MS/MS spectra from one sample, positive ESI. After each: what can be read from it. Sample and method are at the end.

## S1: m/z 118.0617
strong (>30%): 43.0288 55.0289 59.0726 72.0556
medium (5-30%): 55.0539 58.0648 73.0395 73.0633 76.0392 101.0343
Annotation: Likely formula C3H7N3O2 ([M+H]+, ion C3H8N3O2+). Class: Carboxylic acids and derivatives. tR 17.9 min.
Assigned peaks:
55.0289 C2H3N2+ loss of CH5NO2
73.0395 C2H5N2O+ loss of CH3NO
76.0392 C2H6NO2+ loss of CH2N2
101.0343 C3H5N2O2+ loss of NH3

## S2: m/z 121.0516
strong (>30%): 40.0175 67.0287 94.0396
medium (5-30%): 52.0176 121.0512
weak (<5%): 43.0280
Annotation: C5H4N4, seen as [M+H]+. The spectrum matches Purine, c1ncc2nc[nH]c2n1 (MSI level 2). Belongs to Organoheterocyclic compounds > Imidazopyrimidines. tR 17.7 min.
Assigned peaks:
40.0175 C2H2N+ loss of C3H3N3
52.0176 C3H2N+ loss of C2H3N3
67.0287 C3H3N2+ loss of C2H2N2
94.0396 C4H4N3+ loss of HCN
121.0512 precursor

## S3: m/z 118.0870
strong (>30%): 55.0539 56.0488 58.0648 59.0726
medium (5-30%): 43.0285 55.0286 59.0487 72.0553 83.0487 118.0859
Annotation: Formula C5H11NO2, ion [M+H]+. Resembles 5-aminopentanoate (NCCCCC(=O)O) but not peak for peak; possibly an isomer. (Organic acids and derivatives > Carboxylic acids and derivatives). tR 17.8 min.
Assigned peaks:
55.0539 C4H7+ loss of CH5NO2
56.0488 C3H6N+ loss of C2H6O2
58.0648 C3H8N+ loss of C2H4O2
59.0487 C3H7O+ loss of C2H5NO
83.0487 C5H7O+ loss of H2O + NH3
118.0859 precursor

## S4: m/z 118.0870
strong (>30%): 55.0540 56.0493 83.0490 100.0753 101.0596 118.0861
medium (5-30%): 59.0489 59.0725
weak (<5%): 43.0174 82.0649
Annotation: Formula C5H11NO2, ion [M+H]+. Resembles 5-aminopentanoate (NCCCCC(=O)O) but not peak for peak; possibly an isomer. The isomer 3-Amino-2,2-dimethylpropanoic acid (CC(C)(CN)C(=O)O) fits about as well. (Organic acids and derivatives / Carboxylic acids and derivatives). tR 17.7 min.
Assigned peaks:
43.0174 C2H3O+ loss of C3H9NO
55.0540 C4H7+ loss of CH5NO2
56.0493 C3H6N+ loss of C2H6O2
59.0489 C3H7O+ loss of C2H5NO
82.0649 C5H8N+ loss of 2 H2O
83.0490 C5H7O+ loss of H2O + NH3
100.0753 C5H10NO+ loss of H2O
101.0596 C5H9O2+ loss of NH3
118.0861 precursor

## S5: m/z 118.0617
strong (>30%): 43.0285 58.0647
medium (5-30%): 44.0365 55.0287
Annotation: Likely formula C3H7N3O2 ([M+H]+, ion C3H8N3O2+). Class: Carboxylic acids and derivatives. tR 17.8 min.
Assigned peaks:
55.0287 C2H3N2+ loss of CH5NO2

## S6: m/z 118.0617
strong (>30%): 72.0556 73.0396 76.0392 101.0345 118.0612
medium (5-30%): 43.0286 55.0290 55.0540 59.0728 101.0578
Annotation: Likely formula C3H7N3O2 ([M+H]+, ion C3H8N3O2+). Class: Carboxylic acids and derivatives. tR 17.9 min.
Assigned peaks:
55.0290 C2H3N2+ loss of CH5NO2
73.0396 C2H5N2O+ loss of CH3NO
76.0392 C2H6NO2+ loss of CH2N2
101.0345 C3H5N2O2+ loss of NH3
118.0612 precursor

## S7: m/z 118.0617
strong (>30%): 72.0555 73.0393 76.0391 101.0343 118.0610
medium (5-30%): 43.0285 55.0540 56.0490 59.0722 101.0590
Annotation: Likely formula C3H7N3O2 ([M+H]+, ion C3H8N3O2+). Class: Carboxylic acids and derivatives. tR 17.8 min.
Assigned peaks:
73.0393 C2H5N2O+ loss of CH3NO
76.0391 C2H6NO2+ loss of CH2N2
101.0343 C3H5N2O2+ loss of NH3
118.0610 precursor

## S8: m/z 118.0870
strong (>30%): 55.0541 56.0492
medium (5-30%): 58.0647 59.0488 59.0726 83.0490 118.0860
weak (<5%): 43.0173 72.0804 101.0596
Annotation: Formula C5H11NO2, ion [M+H]+. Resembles 5-aminopentanoate (NCCCCC(=O)O) but not peak for peak; possibly an isomer. (Organic acids and derivatives / Carboxylic acids and derivatives). tR 17.7 min.
Assigned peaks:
43.0173 C2H3O+ loss of C3H9NO
55.0541 C4H7+ loss of CH5NO2
56.0492 C3H6N+ loss of C2H6O2
59.0488 C3H7O+ loss of C2H5NO
72.0804 C4H10N+ loss of CH2O2
83.0490 C5H7O+ loss of H2O + NH3
101.0596 C5H9O2+ loss of NH3
118.0860 precursor

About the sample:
Organism or sample type: Mus musculus
MS platform: Agilent 6545 series quadrupole
Time: day 6
Material: feces
Mouse group: B
Strain: C57BL/6
Study: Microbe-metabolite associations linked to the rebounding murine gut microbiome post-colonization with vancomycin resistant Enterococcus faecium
